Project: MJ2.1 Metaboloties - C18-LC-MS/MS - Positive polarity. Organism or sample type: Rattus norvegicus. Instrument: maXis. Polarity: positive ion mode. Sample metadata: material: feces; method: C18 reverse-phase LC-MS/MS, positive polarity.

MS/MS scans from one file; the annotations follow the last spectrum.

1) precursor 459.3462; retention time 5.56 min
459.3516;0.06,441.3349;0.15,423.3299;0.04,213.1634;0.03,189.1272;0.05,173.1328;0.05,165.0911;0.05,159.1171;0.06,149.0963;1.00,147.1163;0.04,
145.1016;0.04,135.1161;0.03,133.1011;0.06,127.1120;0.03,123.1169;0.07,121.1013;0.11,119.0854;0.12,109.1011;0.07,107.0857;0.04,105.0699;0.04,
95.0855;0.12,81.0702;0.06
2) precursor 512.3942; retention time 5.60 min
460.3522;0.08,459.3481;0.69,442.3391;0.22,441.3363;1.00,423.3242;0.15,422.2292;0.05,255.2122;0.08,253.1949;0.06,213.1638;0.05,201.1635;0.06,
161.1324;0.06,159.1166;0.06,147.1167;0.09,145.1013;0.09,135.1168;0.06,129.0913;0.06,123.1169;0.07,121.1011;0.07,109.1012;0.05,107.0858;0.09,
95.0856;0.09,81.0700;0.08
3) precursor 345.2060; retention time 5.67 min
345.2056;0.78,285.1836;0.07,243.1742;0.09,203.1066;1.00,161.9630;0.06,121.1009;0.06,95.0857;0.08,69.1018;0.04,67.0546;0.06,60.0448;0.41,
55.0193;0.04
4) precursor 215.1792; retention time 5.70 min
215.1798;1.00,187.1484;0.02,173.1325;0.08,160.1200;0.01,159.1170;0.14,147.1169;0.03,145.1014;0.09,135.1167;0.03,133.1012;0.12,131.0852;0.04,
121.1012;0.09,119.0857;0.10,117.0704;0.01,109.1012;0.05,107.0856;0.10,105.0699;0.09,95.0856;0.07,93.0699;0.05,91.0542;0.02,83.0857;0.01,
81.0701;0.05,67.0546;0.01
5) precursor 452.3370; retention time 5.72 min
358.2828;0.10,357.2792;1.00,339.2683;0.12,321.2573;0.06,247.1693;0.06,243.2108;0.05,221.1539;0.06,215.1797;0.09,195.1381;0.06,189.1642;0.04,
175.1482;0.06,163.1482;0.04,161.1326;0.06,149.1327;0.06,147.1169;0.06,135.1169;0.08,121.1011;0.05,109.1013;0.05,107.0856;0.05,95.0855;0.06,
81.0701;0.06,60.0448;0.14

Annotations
1 (459.3462): Best ion formula, uncertain: C29H47O4+.
Peak assignments: 81.0702 C6H9+; 95.0855 C7H11+; 109.1011 C8H13+; 119.0854 C9H11+; 121.1013 C9H13+; 123.1169 C9H15+; 133.1011 C10H13+; 145.1016 C11H13+; 149.0963 C10H13O+; 159.1171 C12H15+; 165.0911 C10H13O2+; 173.1328 C13H17+; 189.1272 C13H17O+; 441.3349 C29H45O3+ (H2O lost); 459.3516 precursor
2 (512.3942): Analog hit: trihydroxycholestanoic acid | CC(CCCC(C)C1CCC2C3C(O)CC4CC(O)CCC4(C)C3CC(O)C12C)C(=O)O | [M+NH4]+ | delta +44.0262 | +C2H4O. 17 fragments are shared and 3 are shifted. Formula C29H50O6, [M+NH4]+. Treat the relationship as a lead only.
Peak assignments: 81.0700 C6H9+; 95.0856 C7H11+; 107.0858 C8H11+; 109.1012 C8H13+; 121.1011 C9H13+; 123.1169 C9H15+; 135.1168 C10H15+; 145.1013 C11H13+; 147.1167 C11H15+; 159.1166 C12H15+; 161.1324 C12H17+; 201.1635 C15H21+; 213.1638 C16H21+; 253.1949 C19H25+; 423.3242 C29H43O2+ (H11NO4 lost); 441.3363 C29H45O3+ (H9NO3 lost); 459.3481 C29H47O4+ (2 H2O + NH3 lost)
3 (345.2060): Ion formula C21H29O4+; adduct and structure open.
Candidates for C21H28O4 [M+H]+, with the chance of each: COC(=O)C1(C)CCCC2(C)c3cc(O)c(C(C)C)cc3C(=O)CC12, p=0.11; Methyl 15-hydroxy-7-oxodehydroabietate, COC(=O)C1(C)CCCC2(C)c3ccc(C(C)(C)O)cc3C(=O)CC12, p=0.10; not listed, p=0.79
Peak assignments: 67.0546 C5H7+; 95.0857 C7H11+; 121.1009 C9H13+; 203.1066 C13H15O2+; 243.1742 C17H23O+; 345.2056 precursor
4 (215.1792): Ion formula C16H23+; adduct and structure open.
Peak assignments: 67.0546 C5H7+; 81.0701 C6H9+; 83.0857 C6H11+; 91.0542 C7H7+; 93.0699 C7H9+; 95.0856 C7H11+; 105.0699 C8H9+; 107.0856 C8H11+; 109.1012 C8H13+; 117.0704 C9H9+ (C7H14 lost); 119.0857 C9H11+ (C7H12 lost); 121.1012 C9H13+ (C7H10 lost); 131.0852 C10H11+ (C6H12 lost); 133.1012 C10H13+ (C6H10 lost); 135.1167 C10H15+ (C6H8 lost); 145.1014 C11H13+ (C5H10 lost); 147.1169 C11H15+ (C5H8 lost); 159.1170 C12H15+ (C4H8 lost); 173.1325 C13H17+ (C3H6 lost); 187.1484 C14H19+ (C2H4 lost); 215.1798 precursor
5 (452.3370): Ion formula C26H46NO5+; adduct and structure open. Likely class: Steroids and steroid derivatives.
Peak assignments: 81.0701 C6H9+; 95.0855 C7H11+; 107.0856 C8H11+; 109.1013 C8H13+; 121.1011 C9H13+; 135.1169 C10H15+; 147.1169 C11H15+; 149.1327 C11H17+; 161.1326 C12H17+; 163.1482 C12H19+; 175.1482 C13H19+; 189.1642 C14H21+; 195.1381 C12H19O2+; 215.1797 C16H23+; 221.1539 C14H21O2+; 243.2108 C18H27+; 247.1693 C16H23O2+; 321.2573 C24H33+; 339.2683 C24H35O+; 357.2792 C24H37O2+ (C2H9NO3 lost)
